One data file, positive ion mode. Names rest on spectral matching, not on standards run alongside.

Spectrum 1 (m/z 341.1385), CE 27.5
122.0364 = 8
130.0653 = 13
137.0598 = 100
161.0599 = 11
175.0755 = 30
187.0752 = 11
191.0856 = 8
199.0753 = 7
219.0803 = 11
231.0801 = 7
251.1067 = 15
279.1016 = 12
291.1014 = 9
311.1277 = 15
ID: Ion formula C20H21O5+; adduct and structure open.

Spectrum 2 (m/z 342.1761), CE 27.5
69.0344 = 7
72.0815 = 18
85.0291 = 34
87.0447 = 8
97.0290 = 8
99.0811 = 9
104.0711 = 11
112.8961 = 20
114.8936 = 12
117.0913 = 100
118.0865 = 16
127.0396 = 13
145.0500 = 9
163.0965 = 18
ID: Fragment formulas: 163.0965 C7H15O4+, 117.0913 C6H13O2+, 85.0291 C4H5O2+. Likely formula C13H24O9 ([M+NH4]+, ion C13H28NO9+).

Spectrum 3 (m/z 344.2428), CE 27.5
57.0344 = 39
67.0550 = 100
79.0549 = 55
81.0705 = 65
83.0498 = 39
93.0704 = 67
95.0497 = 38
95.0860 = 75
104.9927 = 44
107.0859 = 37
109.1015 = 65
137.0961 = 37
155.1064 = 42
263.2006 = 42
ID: Likely formula C18H30O5 ([M+NH4]+, ion C18H34NO5+).

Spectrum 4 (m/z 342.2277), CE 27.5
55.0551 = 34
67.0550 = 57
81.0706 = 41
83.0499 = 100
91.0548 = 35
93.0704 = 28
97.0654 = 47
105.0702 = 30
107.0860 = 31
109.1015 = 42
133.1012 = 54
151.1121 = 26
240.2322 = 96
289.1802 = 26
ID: Fragments: 240.2322 C15H30NO+, 133.1012 C10H13+, 83.0499 C5H7O+, 67.0550 C5H7+. Ion formula C18H32NO5+; adduct and structure open.

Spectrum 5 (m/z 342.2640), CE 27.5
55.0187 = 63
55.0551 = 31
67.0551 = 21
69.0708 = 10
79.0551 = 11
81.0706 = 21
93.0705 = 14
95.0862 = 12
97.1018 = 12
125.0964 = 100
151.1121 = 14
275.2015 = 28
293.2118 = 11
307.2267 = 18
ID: Likely formula C19H32O4 ([M+NH4]+, ion C19H36NO4+).
Possible structures for C19H32O4 [M+NH4]+ (probability): methyl 9-oxo-11-(3-pentyloxiran-2-ylidene)undecanoate, CCCCCC1OC1=CCC(=O)CCCCCCCC(=O)OC 6%; not listed 94%

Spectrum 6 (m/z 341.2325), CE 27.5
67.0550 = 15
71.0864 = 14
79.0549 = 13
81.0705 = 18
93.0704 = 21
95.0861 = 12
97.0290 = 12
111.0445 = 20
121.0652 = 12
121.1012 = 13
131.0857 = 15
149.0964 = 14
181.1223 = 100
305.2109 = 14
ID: Main product ions: 181.1223 C11H17O2+, 111.0445 C6H7O2+, 93.0704 C7H9+. Ion formula C19H33O5+; adduct and structure open.

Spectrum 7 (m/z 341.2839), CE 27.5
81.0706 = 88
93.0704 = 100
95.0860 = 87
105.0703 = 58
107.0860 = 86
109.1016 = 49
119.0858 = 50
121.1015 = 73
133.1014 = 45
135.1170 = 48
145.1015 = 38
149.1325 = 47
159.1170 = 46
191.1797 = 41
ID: Ion formula C24H37O+; adduct and structure open.

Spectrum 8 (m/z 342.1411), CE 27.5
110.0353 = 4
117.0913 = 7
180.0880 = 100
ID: Ion formula C13H20N5O6+; adduct and structure open.

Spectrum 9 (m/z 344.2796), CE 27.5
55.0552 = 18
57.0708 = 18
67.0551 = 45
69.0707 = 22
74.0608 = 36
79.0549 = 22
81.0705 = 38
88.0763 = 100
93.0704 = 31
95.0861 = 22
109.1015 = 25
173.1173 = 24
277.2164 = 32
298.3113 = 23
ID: Ion formula C19H38NO4+; adduct and structure open.

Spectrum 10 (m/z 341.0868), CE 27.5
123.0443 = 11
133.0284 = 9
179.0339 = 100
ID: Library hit: Esculin; C15H16O9; [M+H]+; O=c1ccc2cc(OC3OC(CO)C(O)C(O)C3O)c(O)cc2o1. Could also be Cichoriin (O=c1ccc2cc(O)c(OC3OC(CO)C(O)C(O)C3O)cc2o1).

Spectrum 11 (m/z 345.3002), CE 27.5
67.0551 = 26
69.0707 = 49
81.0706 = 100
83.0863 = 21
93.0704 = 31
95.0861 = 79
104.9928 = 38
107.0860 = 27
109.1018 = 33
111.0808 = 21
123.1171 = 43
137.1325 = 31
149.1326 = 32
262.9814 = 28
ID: Fragments: 149.1326 C11H17+, 123.1171 C9H15+, 109.1018 C8H13+, 95.0861 C7H11+, 81.0706 C6H9+, 69.0707 C5H9+. Ion formula C20H41O4+; adduct and structure open.

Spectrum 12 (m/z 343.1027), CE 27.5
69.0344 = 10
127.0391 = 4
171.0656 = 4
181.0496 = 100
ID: Ion formula C15H19O9+; adduct and structure open.

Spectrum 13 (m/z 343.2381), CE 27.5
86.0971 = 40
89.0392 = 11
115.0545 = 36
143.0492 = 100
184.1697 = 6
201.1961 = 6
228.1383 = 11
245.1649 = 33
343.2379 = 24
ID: Main product ions: 143.0492 C10H7O+, 86.0971 C5H12N+. Ion C21H31N2O2+; neutral C21H30N2O2, RDBE 8; structure open.

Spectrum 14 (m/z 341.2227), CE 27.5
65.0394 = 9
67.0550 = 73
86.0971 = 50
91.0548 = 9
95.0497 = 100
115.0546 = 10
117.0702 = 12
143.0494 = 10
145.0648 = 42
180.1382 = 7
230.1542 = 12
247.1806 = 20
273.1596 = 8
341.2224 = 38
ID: Fragment formulas: 95.0497 C6H7O+, 67.0550 C5H7+. Likely formula C21H28N2O2 ([M+H]+, ion C21H29N2O2+).

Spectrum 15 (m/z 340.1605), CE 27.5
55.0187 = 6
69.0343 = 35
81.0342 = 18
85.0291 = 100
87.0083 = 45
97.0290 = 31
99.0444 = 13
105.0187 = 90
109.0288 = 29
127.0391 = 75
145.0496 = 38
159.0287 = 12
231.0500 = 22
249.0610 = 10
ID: Assigned ions: 127.0391 C6H7O3+, 105.0187 C3H5O4+, 85.0291 C4H5O2+. Likely formula C13H22O9 ([M+NH4]+, ion C13H26NO9+).
Possible structures for C13H22O9 [M+NH4]+ (probability): CCCCOC1OC(COC(=O)CC(=O)O)C(O)C(O)C1O (in silico) 11%; CC(C)COC1OC(COC(=O)CC(=O)O)C(O)C(O)C1O (in silico) 3%; not listed 86%

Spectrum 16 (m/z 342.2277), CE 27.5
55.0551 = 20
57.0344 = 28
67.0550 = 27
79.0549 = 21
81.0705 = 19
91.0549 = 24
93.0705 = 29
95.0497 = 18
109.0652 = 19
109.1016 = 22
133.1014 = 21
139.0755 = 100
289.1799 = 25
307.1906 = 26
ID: Main product ions: 139.0755 C8H11O2+, 93.0705 C7H9+. Likely formula C18H28O5 ([M+NH4]+, ion C18H32NO5+).

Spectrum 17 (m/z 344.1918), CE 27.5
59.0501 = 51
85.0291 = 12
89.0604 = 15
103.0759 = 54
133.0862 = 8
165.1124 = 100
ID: Likely formula C13H26O9 ([M+NH4]+, ion C13H30NO9+).
Possible structures for C13H26O9 [M+NH4]+ (probability): COCCOCCOCCOC1OC(CO)C(O)C(O)C1O (in silico) 16%; not listed 84%

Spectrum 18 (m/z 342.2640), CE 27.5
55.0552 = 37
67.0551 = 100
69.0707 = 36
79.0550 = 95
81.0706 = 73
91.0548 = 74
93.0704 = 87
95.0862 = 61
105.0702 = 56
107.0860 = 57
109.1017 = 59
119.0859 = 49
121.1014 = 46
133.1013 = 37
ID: Likely formula C19H32O4 ([M+NH4]+, ion C19H36NO4+).

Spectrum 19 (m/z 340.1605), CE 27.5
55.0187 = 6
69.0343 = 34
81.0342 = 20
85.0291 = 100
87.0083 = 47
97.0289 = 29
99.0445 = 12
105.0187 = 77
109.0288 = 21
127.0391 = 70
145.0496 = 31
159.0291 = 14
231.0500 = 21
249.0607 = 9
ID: Likely formula C13H22O9 ([M+NH4]+, ion C13H26NO9+).
Possible structures for C13H22O9 [M+NH4]+ (probability): CCCCOC1OC(COC(=O)CC(=O)O)C(O)C(O)C1O (in silico) 11%; CC(C)COC1OC(COC(=O)CC(=O)O)C(O)C(O)C1O (in silico) 3%; not listed 86%

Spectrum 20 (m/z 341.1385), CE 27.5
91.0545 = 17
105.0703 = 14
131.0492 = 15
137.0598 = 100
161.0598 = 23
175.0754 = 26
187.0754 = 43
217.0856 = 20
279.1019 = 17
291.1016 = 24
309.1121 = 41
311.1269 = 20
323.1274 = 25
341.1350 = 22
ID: Ion formula C20H21O5+; adduct and structure open.

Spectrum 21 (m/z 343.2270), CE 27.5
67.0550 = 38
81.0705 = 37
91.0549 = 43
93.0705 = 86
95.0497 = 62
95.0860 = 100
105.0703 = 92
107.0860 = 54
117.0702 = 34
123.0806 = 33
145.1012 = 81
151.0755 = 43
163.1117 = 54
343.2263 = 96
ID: Ion formula C22H31O3+; adduct and structure open.

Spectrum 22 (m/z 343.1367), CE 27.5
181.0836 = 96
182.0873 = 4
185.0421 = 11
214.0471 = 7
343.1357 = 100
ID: Fragment formulas: 185.0421 C6H10NaO5+, 181.0836 C8H14NaO3+. Ion formula C14H24NaO8+; adduct and structure open.

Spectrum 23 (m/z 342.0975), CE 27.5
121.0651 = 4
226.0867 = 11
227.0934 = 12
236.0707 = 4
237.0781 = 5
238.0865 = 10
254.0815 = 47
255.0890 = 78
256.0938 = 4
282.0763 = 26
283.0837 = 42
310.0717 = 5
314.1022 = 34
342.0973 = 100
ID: Fragment formulas: 314.1022 C17H16NO5+, 310.0717 C17H12NO5+, 282.0763 C16H12NO4+, 254.0815 C15H12NO3+, 238.0865 C15H12NO2+, 226.0867 C14H12NO2+. Likely formula C18H15NO6 ([M+H]+, ion C18H16NO6+).

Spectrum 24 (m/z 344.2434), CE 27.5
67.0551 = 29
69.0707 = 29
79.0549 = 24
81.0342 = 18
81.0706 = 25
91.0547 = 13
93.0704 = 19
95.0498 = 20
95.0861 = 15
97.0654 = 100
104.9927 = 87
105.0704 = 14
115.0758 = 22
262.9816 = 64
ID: Main product ions: 97.0654 C6H9O+, 69.0707 C5H9+. Likely formula C18H30O5 ([M+NH4]+, ion C18H34NO5+).

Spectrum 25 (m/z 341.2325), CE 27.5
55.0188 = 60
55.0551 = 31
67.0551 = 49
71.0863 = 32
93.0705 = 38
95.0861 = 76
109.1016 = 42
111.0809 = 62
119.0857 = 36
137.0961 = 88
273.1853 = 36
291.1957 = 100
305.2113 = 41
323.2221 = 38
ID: Assigned ions: 291.1957 C18H27O3+, 137.0961 C9H13O+, 111.0809 C7H11O+, 95.0861 C7H11+. Ion formula C19H33O5+; adduct and structure open.

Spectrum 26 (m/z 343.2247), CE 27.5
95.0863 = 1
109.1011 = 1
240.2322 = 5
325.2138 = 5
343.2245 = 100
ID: Assigned ions: 325.2138 C20H30NaO2+, 109.1011 C8H13+, 95.0863 C7H11+. Likely formula C20H32O3 ([M+Na]+, ion C20H32NaO3+).
Possible structures for C20H32O3 [M+Na]+ (probability): omega-hydroxygeranylgeranic acid, CC(=CCCC(C)=CCCC(C)=CCCC(C)=CC(=O)O)CO 4%; Isonerylgeraniol-18-oic acid, CC(C)=CCCC(=CCCC(C)=CCCC(C)=CCO)C(=O)O 4%; CC(C)=CCCC(=CCCC(C=O)=CCCC(C)=CCO)CO 4%; not listed 88%

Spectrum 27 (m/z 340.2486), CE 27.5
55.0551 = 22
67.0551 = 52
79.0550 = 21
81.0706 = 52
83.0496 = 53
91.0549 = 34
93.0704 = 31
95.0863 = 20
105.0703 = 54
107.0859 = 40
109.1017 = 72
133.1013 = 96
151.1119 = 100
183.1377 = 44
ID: Likely formula C19H30O4 ([M+NH4]+, ion C19H34NO4+).

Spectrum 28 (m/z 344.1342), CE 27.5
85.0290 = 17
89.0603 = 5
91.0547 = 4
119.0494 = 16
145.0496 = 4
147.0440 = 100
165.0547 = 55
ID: Peaks explained: 165.0547 C9H9O3+, 147.0440 C9H7O2+. Likely formula C15H18O8 ([M+NH4]+, ion C15H22NO8+).
Possible structures for C15H18O8 [M+NH4]+ (probability): O=C(O)C=Cc1ccc(OC2OC(CO)C(O)C(O)C2O)cc1 30%; Coumaroyl Hexoside, O=C(C=Cc1ccc(O)cc1)OC1OC(CO)C(O)C(O)C1O 8%; O=C(O)C=Cc1ccccc1OC1OC(CO)C(O)C(O)C1O 5%; not listed 57%

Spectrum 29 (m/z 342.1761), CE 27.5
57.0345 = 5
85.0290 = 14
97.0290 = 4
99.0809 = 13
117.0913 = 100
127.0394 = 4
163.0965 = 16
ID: Fragment formulas: 163.0965 C7H15O4+, 117.0913 C6H13O2+, 99.0809 C6H11O+, 85.0290 C4H5O2+. Likely formula C13H24O9 ([M+NH4]+, ion C13H28NO9+).

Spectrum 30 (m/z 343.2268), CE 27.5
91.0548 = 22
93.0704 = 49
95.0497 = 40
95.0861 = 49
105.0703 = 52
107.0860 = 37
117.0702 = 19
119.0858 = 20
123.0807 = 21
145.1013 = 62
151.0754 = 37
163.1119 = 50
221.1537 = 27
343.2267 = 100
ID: Fragments: 163.1119 C11H15O+, 145.1013 C11H13+, 105.0703 C8H9+. Ion formula C22H31O3+; adduct and structure open.

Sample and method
Source given for the study: Sagittaria trifolia
Acquired on: Q Exactive
Project: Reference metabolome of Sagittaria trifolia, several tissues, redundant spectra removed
